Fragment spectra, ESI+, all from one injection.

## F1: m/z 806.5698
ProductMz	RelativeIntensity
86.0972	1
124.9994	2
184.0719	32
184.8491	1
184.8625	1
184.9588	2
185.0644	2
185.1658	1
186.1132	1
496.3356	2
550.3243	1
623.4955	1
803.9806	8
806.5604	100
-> PC 38:6, C46H80NO8P, [M+H]+; phosphatidylcholine by its class-specific fragments. Sum composition; the individual chains are not resolved. Retention 6.3 min.
Peak formulas, by exact mass: 124.9994: C2H6O4P+; 184.0719: C5H15NO4P+; 496.3356: C24H51NO7P+; 806.5604: C46H81NO8P+ (precursor)

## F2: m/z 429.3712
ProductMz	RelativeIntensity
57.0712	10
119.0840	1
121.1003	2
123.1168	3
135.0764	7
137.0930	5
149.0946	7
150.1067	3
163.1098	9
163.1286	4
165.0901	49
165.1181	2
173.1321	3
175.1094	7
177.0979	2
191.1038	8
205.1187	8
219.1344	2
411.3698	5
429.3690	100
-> The ion is C29H49O2+. Confidence 0.99. Retention 6.3 min.
Peak formulas, by exact mass: 123.1168: C9H15+; 149.0946: C10H13O+; 165.0901: C10H13O2+; 173.1321: C13H17+; 429.3690: C29H49O2+ (precursor)

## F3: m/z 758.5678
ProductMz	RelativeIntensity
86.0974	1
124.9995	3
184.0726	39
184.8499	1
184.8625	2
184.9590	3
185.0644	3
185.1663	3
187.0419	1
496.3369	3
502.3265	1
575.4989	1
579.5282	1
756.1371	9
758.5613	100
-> Level 3: PC 34:2 | C42H80NO8P | [M+H]+. Only the total of carbons and double bonds is known. Retention 6.3 min.
Peak formulas, by exact mass: 124.9995: C2H6O4P+; 184.0726: C5H15NO4P+; 496.3369: C24H51NO7P+; 758.5613: C42H81NO8P+ (precursor)

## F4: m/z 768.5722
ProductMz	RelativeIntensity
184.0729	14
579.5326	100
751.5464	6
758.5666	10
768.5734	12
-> phosphatidylglycerol (or its isomer BMP); PG 34:0; C40H79O10P; [M+NH4]+. Only the total of carbons and double bonds is known. Retention 6.3 min.
Peak formulas, by exact mass: 579.5326: C37H71O4+; 751.5464: C40H80O10P+; 768.5734: C40H83NO10P+ (precursor)

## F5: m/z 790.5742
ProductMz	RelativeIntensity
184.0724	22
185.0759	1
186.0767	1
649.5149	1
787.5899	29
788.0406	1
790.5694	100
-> [M+H]+ of PC O-38:7, C46H80NO7P (rule-based lipid annotation). Retention 6.6 min.
Peak formulas, by exact mass: 184.0724: C5H15NO4P+; 790.5694: C46H81NO7P+ (precursor)

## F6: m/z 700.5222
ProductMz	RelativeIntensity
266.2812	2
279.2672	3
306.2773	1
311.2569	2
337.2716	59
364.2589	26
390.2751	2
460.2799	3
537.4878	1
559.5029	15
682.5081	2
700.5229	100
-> The ion is C39H75NO7P+. Confidence 1.00. Retention 6.7 min.
Peak formulas, by exact mass: 279.2672: C19H35O+; 337.2716: C21H37O3+; 364.2589: C18H39NO4P+; 460.2799: C23H43NO6P+; 700.5229: C39H75NO7P+ (precursor)

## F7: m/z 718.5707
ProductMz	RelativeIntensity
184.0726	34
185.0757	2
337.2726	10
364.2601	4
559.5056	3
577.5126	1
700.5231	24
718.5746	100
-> Level 3: PC O-32:1 | C40H80NO7P | [M+H]+. Only the total of carbons and double bonds is known. Retention 6.8 min.
Peak formulas, by exact mass: 184.0726: C5H15NO4P+; 337.2726: C21H37O3+; 559.5056: C37H67O3+; 718.5746: C40H81NO7P+ (precursor)

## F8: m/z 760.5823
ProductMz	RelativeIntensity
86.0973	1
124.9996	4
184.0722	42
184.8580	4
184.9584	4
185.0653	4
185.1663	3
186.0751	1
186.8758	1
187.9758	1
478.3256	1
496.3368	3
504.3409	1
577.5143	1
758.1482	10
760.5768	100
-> Fragments are those of a phosphatidylcholine. Mass fits PC 34:1, C42H82NO8P, as [M+H]+. Sum composition; the individual chains are not resolved. Retention 6.8 min.
Peak formulas, by exact mass: 124.9996: C2H6O4P+; 184.0722: C5H15NO4P+; 496.3368: C24H51NO7P+; 760.5768: C42H83NO8P+ (precursor)

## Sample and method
Source: Homo sapiens
Material: plasma
Study: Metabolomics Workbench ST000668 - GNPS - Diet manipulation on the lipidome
Tags: Metabolomics Workbench, ST000668, MS analysis
